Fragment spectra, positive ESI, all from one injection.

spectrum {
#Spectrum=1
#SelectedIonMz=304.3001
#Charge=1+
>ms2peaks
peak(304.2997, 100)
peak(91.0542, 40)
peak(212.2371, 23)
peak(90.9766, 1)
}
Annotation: Benzododecinium, CCCCCCCCCCCC[N+](C)(C)Cc1ccccc1 or a close isomer (C21H38N, [M]+). Class: Benzene and substituted derivatives. Retention 291 s.
Candidates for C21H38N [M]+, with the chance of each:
Benzododecinium, CCCCCCCCCCCC[N+](C)(C)Cc1ccccc1 0.97
not listed 0.03
Fragment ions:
m/z 304.2997 C21H38N+ precursor
m/z 212.2371 C14H30N+ (loss of C7H8)
m/z 91.0542 C7H7+

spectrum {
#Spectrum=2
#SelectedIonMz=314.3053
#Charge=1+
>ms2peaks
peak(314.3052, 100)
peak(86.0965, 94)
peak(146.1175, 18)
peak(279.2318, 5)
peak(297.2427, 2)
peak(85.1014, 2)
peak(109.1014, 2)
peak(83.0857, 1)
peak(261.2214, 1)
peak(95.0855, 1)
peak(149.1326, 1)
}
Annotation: Best ion formula, uncertain: C19H40NO2+. Retention 297 s.
Candidates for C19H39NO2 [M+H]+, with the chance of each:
dodecyl 3-(diethylamino)propanoate, CCCCCCCCCCCCOC(=O)CCN(CC)CC 0.25
not listed 0.75
Fragment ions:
m/z 314.3052 C19H40NO2+ precursor
m/z 146.1175 C7H16NO2+
m/z 86.0965 C5H12N+

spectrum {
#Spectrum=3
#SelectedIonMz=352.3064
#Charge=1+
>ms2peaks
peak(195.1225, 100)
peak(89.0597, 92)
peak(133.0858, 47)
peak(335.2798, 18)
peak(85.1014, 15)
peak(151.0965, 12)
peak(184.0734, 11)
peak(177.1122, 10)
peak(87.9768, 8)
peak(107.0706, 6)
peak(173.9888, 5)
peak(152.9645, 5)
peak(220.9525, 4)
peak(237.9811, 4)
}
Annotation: Likely formula C18H38O5 ([M+NH4]+, ion C18H42NO5+). Retention 298 s.
Candidates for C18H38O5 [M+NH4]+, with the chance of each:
2-[2-[2-(2-decoxyethoxy)ethoxy]ethoxy]ethanol, CCCCCCCCCCOCCOCCOCCOCCO 0.37
2-[2-[2-[2-(8-methylnonoxy)ethoxy]ethoxy]ethoxy]ethanol, CC(C)CCCCCCCOCCOCCOCCOCCO 0.05
not listed 0.58
Fragment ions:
m/z 335.2798 C18H39O5+ (loss of NH3)
m/z 195.1225 C8H19O5+
m/z 151.0965 C6H15O4+
m/z 107.0706 C4H11O3+
m/z 85.1014 C6H13+

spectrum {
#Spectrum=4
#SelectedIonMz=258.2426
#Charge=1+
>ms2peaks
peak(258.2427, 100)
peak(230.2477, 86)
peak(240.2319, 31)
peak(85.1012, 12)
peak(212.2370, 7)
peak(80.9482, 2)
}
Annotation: Likely formula C15H31NO2 ([M+H]+, ion C15H32NO2+). Retention 302 s.
Fragment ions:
m/z 258.2427 C15H32NO2+ precursor
m/z 240.2319 C15H30NO+ (loss of H2O)
m/z 230.2477 C14H32NO+ (loss of CO)
m/z 212.2370 C14H30N+ (loss of CH2O2)
m/z 85.1012 C6H13+

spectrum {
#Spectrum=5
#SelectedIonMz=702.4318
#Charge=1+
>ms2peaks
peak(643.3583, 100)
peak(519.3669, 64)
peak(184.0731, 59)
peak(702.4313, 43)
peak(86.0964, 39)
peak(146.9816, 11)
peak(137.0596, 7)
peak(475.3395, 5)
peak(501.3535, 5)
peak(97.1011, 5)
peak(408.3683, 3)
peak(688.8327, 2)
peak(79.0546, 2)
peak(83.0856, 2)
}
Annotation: Likely formula C34H66NO10P ([M+Na]+, ion C34H66NNaO10P+). Class: Glycerophospholipids. Retention 306 s.
Fragment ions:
m/z 702.4313 C34H66NNaO10P+ precursor
m/z 643.3583 C31H57NaO10P+ (loss of C3H9N)
m/z 475.3395 C27H48NaO5+
m/z 146.9816 C2H5NaO4P+
m/z 137.0596 C8H9O2+
m/z 97.1011 C7H13+
m/z 86.0964 C5H12N+

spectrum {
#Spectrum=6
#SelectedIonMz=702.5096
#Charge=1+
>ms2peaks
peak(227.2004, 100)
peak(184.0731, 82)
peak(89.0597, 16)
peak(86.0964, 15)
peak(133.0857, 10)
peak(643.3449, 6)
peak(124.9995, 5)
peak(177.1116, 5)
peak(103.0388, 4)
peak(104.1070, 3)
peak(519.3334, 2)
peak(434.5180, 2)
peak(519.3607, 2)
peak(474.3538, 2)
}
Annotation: Level 3: PC 30:2 | C38H72NO8P | [M+H]+. Retention 318 s.
Fragment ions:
m/z 227.2004 C14H27O2+
m/z 124.9995 C2H6O4P+
m/z 86.0964 C5H12N+

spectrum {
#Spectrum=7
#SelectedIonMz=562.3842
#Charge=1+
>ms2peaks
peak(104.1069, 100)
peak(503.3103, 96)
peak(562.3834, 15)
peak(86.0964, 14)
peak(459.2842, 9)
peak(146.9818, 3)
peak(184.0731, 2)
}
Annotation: Likely formula C27H58NO7P ([M+Na]+, ion C27H58NNaO7P+). Class: Glycerophospholipids. Retention 325 s.
Fragment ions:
m/z 562.3834 C27H58NNaO7P+ precursor
m/z 503.3103 C24H49NaO7P+ (loss of C3H9N)
m/z 459.2842 C22H45NaO6P+
m/z 104.1069 C5H14NO+
m/z 86.0964 C5H12N+

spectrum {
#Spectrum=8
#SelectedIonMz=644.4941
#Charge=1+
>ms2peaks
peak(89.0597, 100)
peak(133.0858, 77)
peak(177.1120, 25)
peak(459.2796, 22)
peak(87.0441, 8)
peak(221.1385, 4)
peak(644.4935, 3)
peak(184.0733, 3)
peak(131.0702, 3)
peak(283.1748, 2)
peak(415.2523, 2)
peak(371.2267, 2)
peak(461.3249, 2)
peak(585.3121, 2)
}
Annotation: Likely formula C32H66O11 ([M+NH4]+, ion C32H70NO11+). Retention 333 s.
Candidates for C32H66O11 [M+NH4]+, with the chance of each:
CCCCCCCCCCCCOCCOCCOCCOCCOCCOCCOCCOCCOCCOCCO 0.37
CC(C)CC(C)CC(CC(C)C)OCCOCCOCCOCCOCCOCCOCCOCCOCCOCCO 0.06
CCCCCCCCCCC(C)OCCOCCOCCOCCOCCOCCOCCOCCOCCOCCO (in silico) 0.04
not listed 0.53
Fragment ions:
m/z 644.4935 C32H70NO11+ precursor
m/z 459.2796 C20H43O11+
m/z 177.1120 C8H17O4+
m/z 133.0858 C6H13O3+
m/z 89.0597 C4H9O2+
m/z 87.0441 C4H7O2+

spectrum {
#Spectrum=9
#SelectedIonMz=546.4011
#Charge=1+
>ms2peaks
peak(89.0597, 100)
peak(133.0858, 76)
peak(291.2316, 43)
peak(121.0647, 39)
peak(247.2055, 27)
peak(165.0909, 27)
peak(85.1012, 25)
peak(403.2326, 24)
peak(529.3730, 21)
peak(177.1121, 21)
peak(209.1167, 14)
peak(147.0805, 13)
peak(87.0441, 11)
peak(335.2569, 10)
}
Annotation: Composition C29H56NO8+; not identified further. Class: Benzene and substituted derivatives. Retention 334 s.
Fragment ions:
m/z 529.3730 C29H53O8+ (loss of NH3)
m/z 403.2326 C20H35O8+
m/z 291.2316 C19H31O2+
m/z 247.2055 C17H27O+
m/z 209.1167 C12H17O3+
m/z 165.0909 C10H13O2+
m/z 147.0805 C10H11O+
m/z 121.0647 C8H9O+
m/z 87.0441 C4H7O2+
m/z 85.1012 C6H13+

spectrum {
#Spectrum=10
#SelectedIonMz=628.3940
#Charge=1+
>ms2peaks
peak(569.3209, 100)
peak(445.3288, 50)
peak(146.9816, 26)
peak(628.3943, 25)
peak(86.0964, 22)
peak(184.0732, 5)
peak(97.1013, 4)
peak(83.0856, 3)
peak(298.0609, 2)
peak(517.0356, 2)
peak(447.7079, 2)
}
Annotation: Likely formula C31H60NO8P ([M+Na]+, ion C31H60NNaO8P+). Class: Glycerophospholipids. Retention 337 s.
Fragment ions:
m/z 628.3943 C31H60NNaO8P+ precursor
m/z 569.3209 C28H51NaO8P+ (loss of C3H9N)
m/z 445.3288 C26H46NaO4+
m/z 146.9816 C2H5NaO4P+
m/z 97.1013 C7H13+
m/z 86.0964 C5H12N+

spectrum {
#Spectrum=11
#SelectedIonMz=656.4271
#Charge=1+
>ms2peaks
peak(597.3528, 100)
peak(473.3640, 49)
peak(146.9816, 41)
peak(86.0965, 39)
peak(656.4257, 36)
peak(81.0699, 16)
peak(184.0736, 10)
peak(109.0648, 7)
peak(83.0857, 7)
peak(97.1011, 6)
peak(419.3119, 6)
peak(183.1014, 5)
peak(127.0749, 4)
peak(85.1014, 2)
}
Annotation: Lipid PC 25:1 (C33H64NO8P, [M+Na]+); chains and positions are not fixed. Retention 343 s.
Fragment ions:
m/z 656.4257 C33H64NNaO8P+ precursor
m/z 597.3528 C30H55NaO8P+ (loss of C3H9N)
m/z 473.3640 C30H49O4+
m/z 419.3119 C24H44NaO4+
m/z 183.1014 C10H15O3+
m/z 146.9816 C2H5NaO4P+
m/z 109.0648 C7H9O+
m/z 97.1011 C7H13+
m/z 86.0965 C5H12N+
m/z 83.0857 C6H11+
m/z 81.0699 C6H9+

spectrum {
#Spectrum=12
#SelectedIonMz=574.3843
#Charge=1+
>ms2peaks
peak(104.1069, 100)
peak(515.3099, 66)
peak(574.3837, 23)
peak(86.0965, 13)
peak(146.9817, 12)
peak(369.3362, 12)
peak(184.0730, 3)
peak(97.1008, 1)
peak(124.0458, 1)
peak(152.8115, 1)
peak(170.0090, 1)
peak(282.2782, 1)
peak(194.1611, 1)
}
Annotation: Likely formula C28H58NO7P ([M+Na]+, ion C28H58NNaO7P+). Class: Glycerophospholipids. Retention 344 s.
Fragment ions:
m/z 574.3837 C28H58NNaO7P+ precursor
m/z 515.3099 C25H49NaO7P+ (loss of C3H9N)
m/z 369.3362 C23H45O3+
m/z 146.9817 C2H5NaO4P+
m/z 104.1069 C5H14NO+
m/z 86.0965 C5H12N+

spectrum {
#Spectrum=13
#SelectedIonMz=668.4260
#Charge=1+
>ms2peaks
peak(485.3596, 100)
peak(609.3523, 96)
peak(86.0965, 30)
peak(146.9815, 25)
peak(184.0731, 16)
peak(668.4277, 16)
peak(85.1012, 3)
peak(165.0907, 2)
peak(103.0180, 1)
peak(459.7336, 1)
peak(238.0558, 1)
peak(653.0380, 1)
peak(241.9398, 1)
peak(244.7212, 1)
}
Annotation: Likely formula C34H64NO8P ([M+Na]+, ion C34H64NNaO8P+). Retention 364 s.
Fragment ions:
m/z 668.4277 C34H64NNaO8P+ precursor
m/z 609.3523 C31H55NaO8P+ (loss of C3H9N)
m/z 146.9815 C2H5NaO4P+
m/z 86.0965 C5H12N+

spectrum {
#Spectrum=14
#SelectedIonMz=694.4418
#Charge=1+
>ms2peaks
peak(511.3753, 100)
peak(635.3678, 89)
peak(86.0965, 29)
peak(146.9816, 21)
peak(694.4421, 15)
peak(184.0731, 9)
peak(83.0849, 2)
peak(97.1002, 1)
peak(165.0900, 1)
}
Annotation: Likely formula C36H66NO8P ([M+Na]+, ion C36H66NNaO8P+). Class: Glycerophospholipids. Retention 373 s.
Fragment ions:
m/z 694.4421 C36H66NNaO8P+ precursor
m/z 635.3678 C33H57NaO8P+ (loss of C3H9N)
m/z 146.9816 C2H5NaO4P+
m/z 86.0965 C5H12N+

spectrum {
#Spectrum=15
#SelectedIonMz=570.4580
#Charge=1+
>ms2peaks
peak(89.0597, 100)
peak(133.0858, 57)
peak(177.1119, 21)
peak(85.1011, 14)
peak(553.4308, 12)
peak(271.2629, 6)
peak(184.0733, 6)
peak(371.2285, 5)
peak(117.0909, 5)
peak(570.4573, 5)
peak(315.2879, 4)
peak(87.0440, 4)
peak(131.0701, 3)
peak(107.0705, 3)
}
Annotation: Level 3: related to the [M+NH4]+ ion of Polidocanol, CCCCCCCCCCCCOCCOCCOCCOCCOCCOCCOCCOCCOCCO, with -CH2O (-30.0106 Da). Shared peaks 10, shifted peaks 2. Likely C29H60O9, observed as [M+NH4]+. The formula is firmer than the structure. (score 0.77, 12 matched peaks). Retention 373 s.
Fragment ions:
m/z 570.4573 C29H64NO9+ precursor
m/z 553.4308 C29H61O9+ (loss of NH3)
m/z 371.2285 C16H35O9+
m/z 271.2629 C17H35O2+
m/z 177.1119 C8H17O4+
m/z 133.0858 C6H13O3+
m/z 131.0701 C6H11O3+
m/z 117.0909 C6H13O2+
m/z 107.0705 C4H11O3+
m/z 89.0597 C4H9O2+
m/z 87.0440 C4H7O2+
m/z 85.1011 C6H13+

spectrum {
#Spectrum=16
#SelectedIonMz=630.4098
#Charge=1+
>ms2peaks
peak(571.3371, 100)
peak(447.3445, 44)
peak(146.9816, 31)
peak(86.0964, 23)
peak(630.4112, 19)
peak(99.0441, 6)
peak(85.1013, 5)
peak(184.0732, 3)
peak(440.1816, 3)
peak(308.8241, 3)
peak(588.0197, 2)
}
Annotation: Likely formula C31H62NO8P ([M+Na]+, ion C31H62NNaO8P+). Class: Glycerophospholipids. Retention 377 s.
Fragment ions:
m/z 630.4112 C31H62NNaO8P+ precursor
m/z 571.3371 C28H53NaO8P+ (loss of C3H9N)
m/z 146.9816 C2H5NaO4P+
m/z 99.0441 C5H7O2+
m/z 86.0964 C5H12N+
m/z 85.1013 C6H13+

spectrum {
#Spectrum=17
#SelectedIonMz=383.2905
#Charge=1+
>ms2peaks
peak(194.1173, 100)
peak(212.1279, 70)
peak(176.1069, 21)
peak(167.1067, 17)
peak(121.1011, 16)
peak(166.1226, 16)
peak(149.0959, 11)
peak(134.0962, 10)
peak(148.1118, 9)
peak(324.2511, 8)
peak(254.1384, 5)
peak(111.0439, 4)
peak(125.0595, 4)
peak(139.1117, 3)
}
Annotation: Likely formula C21H35NO4 ([M+NH4]+, ion C21H39N2O4+). Retention 378 s.
Fragment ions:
m/z 254.1384 C13H20NO4+
m/z 212.1279 C11H18NO3+
m/z 194.1173 C11H16NO2+
m/z 176.1069 C11H14NO+
m/z 167.1067 C10H15O2+
m/z 166.1226 C10H16NO+
m/z 149.0959 C10H13O+
m/z 148.1118 C10H14N+
m/z 134.0962 C9H12N+
m/z 121.1011 C9H13+

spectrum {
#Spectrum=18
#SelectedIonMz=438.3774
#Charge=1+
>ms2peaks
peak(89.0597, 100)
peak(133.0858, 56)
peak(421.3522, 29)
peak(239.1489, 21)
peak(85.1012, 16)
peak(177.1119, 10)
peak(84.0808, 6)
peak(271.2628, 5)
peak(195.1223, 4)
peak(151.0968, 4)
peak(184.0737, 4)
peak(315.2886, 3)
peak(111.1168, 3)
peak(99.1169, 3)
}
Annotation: Likely formula C23H48O6 ([M+NH4]+, ion C23H52NO6+). Retention 381 s.
Candidates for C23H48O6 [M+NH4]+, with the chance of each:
2-[2-[2-[2-(2-tridecoxyethoxy)ethoxy]ethoxy]ethoxy]ethanol, CCCCCCCCCCCCCOCCOCCOCCOCCOCCO 0.30
not listed 0.70
Fragment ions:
m/z 421.3522 C23H49O6+ (loss of NH3)
m/z 239.1489 C10H23O6+
m/z 195.1223 C8H19O5+
m/z 85.1012 C6H13+

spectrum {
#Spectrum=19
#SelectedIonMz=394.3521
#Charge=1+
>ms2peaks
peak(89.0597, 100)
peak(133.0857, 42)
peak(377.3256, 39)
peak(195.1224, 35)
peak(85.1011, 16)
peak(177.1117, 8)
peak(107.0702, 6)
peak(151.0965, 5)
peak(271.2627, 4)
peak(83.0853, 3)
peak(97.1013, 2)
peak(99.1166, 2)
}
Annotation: Likely formula C21H44O5 ([M+NH4]+, ion C21H48NO5+). Retention 384 s.
Candidates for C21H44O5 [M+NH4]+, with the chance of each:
2-[2-[2-(2-tridecoxyethoxy)ethoxy]ethoxy]ethanol, CCCCCCCCCCCCCOCCOCCOCCOCCO 0.13
2-[2-[2-(2-tridecan-7-yloxyethoxy)ethoxy]ethoxy]ethanol, CCCCCCC(CCCCCC)OCCOCCOCCOCCO 0.06
CCCCCCCCCCCC(C)OCCOCCOCCOCCO (in silico) 0.04
not listed 0.77
Fragment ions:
m/z 377.3256 C21H45O5+ (loss of NH3)
m/z 195.1224 C8H19O5+
m/z 151.0965 C6H15O4+
m/z 107.0702 C4H11O3+
m/z 85.1011 C6H13+

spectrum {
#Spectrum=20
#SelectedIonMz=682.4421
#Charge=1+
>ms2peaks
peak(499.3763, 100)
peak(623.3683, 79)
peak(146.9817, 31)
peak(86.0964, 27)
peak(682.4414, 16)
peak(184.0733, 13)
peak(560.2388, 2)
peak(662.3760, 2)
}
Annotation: Likely formula C35H66NO8P ([M+Na]+, ion C35H66NNaO8P+). Class: Glycerophospholipids. Retention 386 s.
Fragment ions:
m/z 682.4414 C35H66NNaO8P+ precursor
m/z 623.3683 C32H57NaO8P+ (loss of C3H9N)
m/z 146.9817 C2H5NaO4P+
m/z 86.0964 C5H12N+

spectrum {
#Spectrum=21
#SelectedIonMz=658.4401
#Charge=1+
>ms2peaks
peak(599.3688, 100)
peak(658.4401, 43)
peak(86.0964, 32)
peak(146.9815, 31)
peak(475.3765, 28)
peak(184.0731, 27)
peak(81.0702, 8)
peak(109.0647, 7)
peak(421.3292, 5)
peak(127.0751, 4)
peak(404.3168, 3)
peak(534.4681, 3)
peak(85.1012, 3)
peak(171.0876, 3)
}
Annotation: Likely formula C33H66NO8P ([M+Na]+, ion C33H66NNaO8P+). Class: Glycerophospholipids. Retention 389 s.
Fragment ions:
m/z 658.4401 C33H66NNaO8P+ precursor
m/z 599.3688 C30H57NaO8P+ (loss of C3H9N)
m/z 146.9815 C2H5NaO4P+
m/z 109.0647 C7H9O+
m/z 86.0964 C5H12N+
m/z 81.0702 C6H9+

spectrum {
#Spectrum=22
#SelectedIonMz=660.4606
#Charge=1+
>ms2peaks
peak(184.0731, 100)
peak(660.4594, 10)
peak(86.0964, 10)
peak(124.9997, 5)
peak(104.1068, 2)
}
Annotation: Composition C35H67NO8P+; not identified further. Class: Glycerophospholipids. Retention 409 s.
Fragment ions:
m/z 660.4594 C35H67NO8P+ precursor
m/z 124.9997 C2H6O4P+
m/z 86.0964 C5H12N+

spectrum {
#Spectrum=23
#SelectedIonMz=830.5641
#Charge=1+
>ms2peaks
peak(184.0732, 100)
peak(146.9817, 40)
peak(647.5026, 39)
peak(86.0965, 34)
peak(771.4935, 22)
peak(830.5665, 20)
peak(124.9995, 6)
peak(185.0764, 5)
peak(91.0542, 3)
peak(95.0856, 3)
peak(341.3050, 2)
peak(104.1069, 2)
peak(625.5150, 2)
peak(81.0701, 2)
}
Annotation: Composition C46H82NNaO8P+; not identified further. Retention 427 s.
Fragment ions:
m/z 830.5665 C46H82NNaO8P+ precursor
m/z 771.4935 C43H73NaO8P+ (loss of C3H9N)
m/z 146.9817 C2H5NaO4P+
m/z 86.0965 C5H12N+

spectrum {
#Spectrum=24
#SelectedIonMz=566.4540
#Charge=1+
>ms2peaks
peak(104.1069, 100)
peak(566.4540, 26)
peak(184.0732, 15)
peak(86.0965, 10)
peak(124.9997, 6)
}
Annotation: Composition C30H65NO6P+; not identified further. Class: Glycerophospholipids. Retention 480 s.
Fragment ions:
m/z 566.4540 C30H65NO6P+ precursor
m/z 124.9997 C2H6O4P+
m/z 104.1069 C5H14NO+
m/z 86.0965 C5H12N+

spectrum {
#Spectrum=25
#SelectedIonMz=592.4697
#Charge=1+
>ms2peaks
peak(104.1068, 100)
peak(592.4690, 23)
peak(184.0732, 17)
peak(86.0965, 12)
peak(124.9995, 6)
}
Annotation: Lipid LPC O-24:1 (C32H66NO6P, [M+H]+); chains and positions are not fixed. Retention 490 s.
Fragment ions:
m/z 592.4690 C32H67NO6P+ precursor
m/z 124.9995 C2H6O4P+
m/z 104.1068 C5H14NO+
m/z 86.0965 C5H12N+

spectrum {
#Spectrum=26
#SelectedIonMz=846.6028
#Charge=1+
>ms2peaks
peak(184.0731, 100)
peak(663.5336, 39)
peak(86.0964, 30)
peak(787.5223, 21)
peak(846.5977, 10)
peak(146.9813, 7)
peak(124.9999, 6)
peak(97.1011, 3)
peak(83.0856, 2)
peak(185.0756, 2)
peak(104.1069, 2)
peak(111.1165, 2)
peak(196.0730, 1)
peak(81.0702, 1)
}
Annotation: Composition C47H86NNaO8P+; not identified further. Retention 491 s.
Fragment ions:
m/z 846.5977 C47H86NNaO8P+ precursor
m/z 787.5223 C44H77NaO8P+ (loss of C3H9N)
m/z 146.9813 C2H5NaO4P+
m/z 86.0964 C5H12N+

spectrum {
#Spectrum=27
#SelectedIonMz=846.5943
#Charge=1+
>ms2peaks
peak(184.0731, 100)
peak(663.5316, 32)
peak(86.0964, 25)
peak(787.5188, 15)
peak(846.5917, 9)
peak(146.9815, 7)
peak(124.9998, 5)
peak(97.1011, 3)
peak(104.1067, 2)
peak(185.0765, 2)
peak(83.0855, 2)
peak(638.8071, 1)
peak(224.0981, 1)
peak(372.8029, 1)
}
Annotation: Composition C47H86NNaO8P+; not identified further. Retention 497 s.
Fragment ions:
m/z 846.5917 C47H86NNaO8P+ precursor
m/z 146.9815 C2H5NaO4P+
m/z 86.0964 C5H12N+

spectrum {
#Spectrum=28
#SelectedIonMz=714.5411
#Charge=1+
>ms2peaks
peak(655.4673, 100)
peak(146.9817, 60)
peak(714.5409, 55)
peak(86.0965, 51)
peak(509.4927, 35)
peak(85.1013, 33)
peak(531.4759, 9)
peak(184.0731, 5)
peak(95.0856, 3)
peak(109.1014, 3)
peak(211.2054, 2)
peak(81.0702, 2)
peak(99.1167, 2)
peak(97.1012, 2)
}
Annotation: Lipid LPC 30:0 (C38H78NO7P, [M+Na]+); chains and positions are not fixed. Retention 518 s.
Fragment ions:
m/z 714.5409 C38H78NNaO7P+ precursor
m/z 655.4673 C35H69NaO7P+ (loss of C3H9N)
m/z 509.4927 C33H65O3+
m/z 146.9817 C2H5NaO4P+
m/z 86.0965 C5H12N+
m/z 85.1013 C6H13+

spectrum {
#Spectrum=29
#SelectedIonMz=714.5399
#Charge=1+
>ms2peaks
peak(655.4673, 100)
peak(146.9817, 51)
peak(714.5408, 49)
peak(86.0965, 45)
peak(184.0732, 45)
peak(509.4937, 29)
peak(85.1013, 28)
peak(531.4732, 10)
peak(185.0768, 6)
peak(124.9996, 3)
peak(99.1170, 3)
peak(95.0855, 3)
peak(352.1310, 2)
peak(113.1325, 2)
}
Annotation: Lipid LPC 30:0 (C38H78NO7P, [M+Na]+); chains and positions are not fixed. Retention 541 s.
Fragment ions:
m/z 714.5408 C38H78NNaO7P+ precursor
m/z 655.4673 C35H69NaO7P+ (loss of C3H9N)
m/z 531.4732 C33H64NaO3+
m/z 509.4937 C33H65O3+
m/z 146.9817 C2H5NaO4P+
m/z 86.0965 C5H12N+
m/z 85.1013 C6H13+

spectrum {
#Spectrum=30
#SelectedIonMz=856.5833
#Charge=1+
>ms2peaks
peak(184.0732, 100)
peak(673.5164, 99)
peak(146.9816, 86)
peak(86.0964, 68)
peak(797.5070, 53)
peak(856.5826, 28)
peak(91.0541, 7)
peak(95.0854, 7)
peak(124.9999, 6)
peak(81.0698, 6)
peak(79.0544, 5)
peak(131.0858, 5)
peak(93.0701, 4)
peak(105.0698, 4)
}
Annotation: Composition C48H84NNaO8P+; not identified further. Class: Glycerophospholipids. Retention 578 s.
Fragment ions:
m/z 856.5826 C48H84NNaO8P+ precursor
m/z 797.5070 C45H75NaO8P+ (loss of C3H9N)
m/z 146.9816 C2H5NaO4P+
m/z 131.0858 C10H11+
m/z 105.0698 C8H9+
m/z 95.0854 C7H11+
m/z 93.0701 C7H9+
m/z 91.0541 C7H7+
m/z 86.0964 C5H12N+
m/z 81.0698 C6H9+
m/z 79.0544 C6H7+

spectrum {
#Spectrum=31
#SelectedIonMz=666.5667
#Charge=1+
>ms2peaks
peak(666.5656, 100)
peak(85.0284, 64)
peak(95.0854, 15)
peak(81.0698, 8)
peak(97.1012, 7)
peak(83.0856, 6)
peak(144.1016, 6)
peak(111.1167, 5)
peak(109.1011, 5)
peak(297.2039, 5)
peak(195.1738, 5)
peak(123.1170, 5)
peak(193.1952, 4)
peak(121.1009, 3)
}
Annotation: Formula only (level 4): ion C40H76NO6+; adduct uncertain. Retention 587 s.
Fragment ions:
m/z 666.5656 C40H76NO6+ precursor
m/z 195.1738 C13H23O+
m/z 193.1952 C14H25+
m/z 123.1170 C9H15+
m/z 121.1009 C9H13+
m/z 111.1167 C8H15+
m/z 109.1011 C8H13+
m/z 97.1012 C7H13+
m/z 95.0854 C7H11+
m/z 85.0284 C4H5O2+
m/z 83.0856 C6H11+
m/z 81.0698 C6H9+

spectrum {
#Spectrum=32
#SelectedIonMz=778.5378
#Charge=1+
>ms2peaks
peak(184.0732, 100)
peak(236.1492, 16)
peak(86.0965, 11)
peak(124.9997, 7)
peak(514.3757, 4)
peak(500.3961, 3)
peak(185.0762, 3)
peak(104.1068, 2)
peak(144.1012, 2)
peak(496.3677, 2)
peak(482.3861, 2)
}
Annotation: Fragments are those of a phosphatidylcholine. Mass fits PC 36:6, C44H76NO8P, as [M+H]+. Retention 603 s.
Fragment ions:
m/z 236.1492 C10H22NO5+
m/z 124.9997 C2H6O4P+
m/z 86.0965 C5H12N+

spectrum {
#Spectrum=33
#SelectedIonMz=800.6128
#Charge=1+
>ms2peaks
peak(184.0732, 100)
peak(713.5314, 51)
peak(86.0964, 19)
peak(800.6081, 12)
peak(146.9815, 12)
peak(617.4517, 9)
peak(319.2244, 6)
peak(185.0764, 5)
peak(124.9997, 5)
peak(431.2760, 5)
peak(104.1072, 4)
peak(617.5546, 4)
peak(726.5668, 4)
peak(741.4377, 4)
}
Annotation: Likely formula C45H86NO8P ([M+H]+, ion C45H87NO8P+). Class: Glycerophospholipids. Retention 605 s.
Fragment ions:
m/z 800.6081 C45H87NO8P+ precursor
m/z 617.4517 C34H66O7P+
m/z 431.2760 C19H44O8P+
m/z 124.9997 C2H6O4P+
m/z 104.1072 C5H14NO+
m/z 86.0964 C5H12N+

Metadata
Organism: Tunicata
Mass spectrometer: 6545 Q-TOF LC/MS
Preparation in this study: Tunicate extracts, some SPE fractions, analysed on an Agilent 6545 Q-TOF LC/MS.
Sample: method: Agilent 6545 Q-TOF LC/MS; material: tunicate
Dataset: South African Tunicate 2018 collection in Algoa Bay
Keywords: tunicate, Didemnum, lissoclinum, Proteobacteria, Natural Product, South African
